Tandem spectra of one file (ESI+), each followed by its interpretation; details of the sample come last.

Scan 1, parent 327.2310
- 95.0853 | 7 C7H11+;
- 109.1007 | 6 C8H13+;
- 131.0851 | 13;
- 143.0859 | 9;
- 145.1012 | 14;
- 155.0857 | 10 C12H11+;
- 157.1012 | 6;
- 169.1009 | 12;
- 171.1169 | 6;
- 173.1325 | 34;
- 183.1168 | 12;
- 197.1333 | 12;
- 209.1326 | 10 C16H17+;
- 211.1486 | 13;
- 225.1631 | 14 C17H21+;
- 237.1636 | 9 C18H21+;
- 267.2106 | 100 C20H27+;
- 327.2313 | 21 C22H31O2+ (precursor)
ID: Ion formula C22H31O2+; adduct and structure open. Retention 2.8 min.

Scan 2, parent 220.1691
- 93.0571 | 5;
- 106.0648 | 4 C7H8N+;
- 120.0805 | 88 C8H10N+;
- 131.0733 | 4;
- 134.0963 | 15 C9H12N+;
- 146.0964 | 4 C10H12N+;
- 220.1695 | 100 C14H22NO+ (precursor)
ID: C14H22NO+; most likely C14H21NO as [M+H]+. No structure assigned. Retention 4.6 min.

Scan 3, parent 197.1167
- 77.0379 | 5 C6H5+;
- 79.0536 | 8 C6H7+;
- 81.0693 | 5 C6H9+;
- 91.0535 | 36 C7H7+;
- 93.0692 | 15 C7H9+;
- 95.0484 | 6 C6H7O+;
- 105.0693 | 43 C8H9+;
- 107.0849 | 38 C8H11+;
- 109.1005 | 5 C8H13+;
- 117.0693 | 4 C9H9+;
- 119.0849 | 6 C9H11+;
- 121.0644 | 4 C8H9O+;
- 131.0853 | 4;
- 133.1007 | 50;
- 135.1163 | 32 C10H15+;
- 161.0957 | 17 C11H13O+;
- 179.1062 | 74 C11H15O2+;
- 197.1167 | 100
ID: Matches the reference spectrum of Loliolide. Formula C11H16O3, ion [M+H]+, structure CC1(C)CC(O)CC2(C)OC(=O)C=C12. Compound class: Benzofurans. Retention 5.3 min.

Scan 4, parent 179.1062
- 79.0532 | 6 C6H7+;
- 91.0536 | 25 C7H7+;
- 105.0694 | 32 C8H9+;
- 107.0849 | 16 C8H11+;
- 119.0850 | 4 C9H11+;
- 133.1011 | 32;
- 179.1061 | 100 C11H15O2+ (precursor)
ID: Ion formula C11H15O2+; adduct and structure open. Retention 5.3 min.

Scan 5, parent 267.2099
- 81.0694 | 11 C6H9+;
- 105.0694 | 17 C8H9+;
- 109.1007 | 13 C8H13+;
- 119.0852 | 16 C9H11+;
- 131.0851 | 18;
- 143.0849 | 16;
- 145.1008 | 23;
- 155.0854 | 18 C12H11+;
- 157.1005 | 15;
- 159.1163 | 13;
- 169.1009 | 27;
- 171.1167 | 15;
- 183.1162 | 20;
- 185.1321 | 13;
- 197.1319 | 17;
- 209.1329 | 12 C16H17+;
- 211.1482 | 18;
- 267.2107 | 100 C20H27+ (precursor)
ID: Ion formula C20H27+; adduct and structure open. Retention 2.8 min.

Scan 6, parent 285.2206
- 81.0691 | 13 C6H9+;
- 105.0696 | 23 C8H9+;
- 119.0853 | 30 C9H11+;
- 131.0847 | 21;
- 145.1008 | 21;
- 147.1165 | 17;
- 149.1317 | 7 C11H17+;
- 159.1159 | 16;
- 173.1322 | 14;
- 185.1331 | 13;
- 197.1319 | 7;
- 199.1487 | 9;
- 211.1478 | 9;
- 225.1625 | 7 C17H21+;
- 229.1582 | 10 C16H21O+;
- 267.2105 | 26 C20H27+;
- 269.2261 | 29;
- 285.2212 | 100 C20H29O+ (precursor)
ID: Ion formula C20H29O+; adduct and structure open. Retention 2.8 min.

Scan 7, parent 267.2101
- 81.0695 | 11 C6H9+;
- 105.0697 | 18 C8H9+;
- 109.1006 | 14 C8H13+;
- 119.0852 | 13 C9H11+;
- 131.0853 | 16;
- 143.0850 | 16;
- 145.1010 | 22;
- 155.0853 | 18 C12H11+;
- 157.1008 | 16;
- 159.1173 | 13;
- 169.1006 | 26;
- 171.1165 | 11;
- 183.1171 | 23;
- 185.1325 | 13;
- 197.1319 | 16;
- 209.1324 | 12 C16H17+;
- 211.1482 | 17;
- 267.2103 | 100 C20H27+ (precursor)
ID: Ion formula C20H27+; adduct and structure open. Retention 3.5 min.

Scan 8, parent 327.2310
- 95.0852 | 7 C7H11+;
- 109.1008 | 6 C8H13+;
- 131.0852 | 13;
- 143.0845 | 6;
- 145.1006 | 12;
- 155.0851 | 8 C12H11+;
- 157.1006 | 7;
- 169.1009 | 14;
- 173.1320 | 38;
- 183.1163 | 12;
- 185.1316 | 7;
- 197.1320 | 12;
- 209.1325 | 11 C16H17+;
- 211.1480 | 11;
- 225.1635 | 15 C17H21+;
- 237.1632 | 10 C18H21+;
- 267.2101 | 100 C20H27+;
- 327.2312 | 21 C22H31O2+ (precursor)
ID: Ion formula C22H31O2+; adduct and structure open. Retention 3.3 min.

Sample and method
Source: Dictyota pinnatifida
Acquired on: impact II
Preparation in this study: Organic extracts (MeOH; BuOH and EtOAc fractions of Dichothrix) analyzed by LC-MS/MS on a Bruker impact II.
Dataset: Sea Urchin Feeding studies
Keywords: cyanobacteria, algae, sea urchin, molassamide, dictyol B
MassIVE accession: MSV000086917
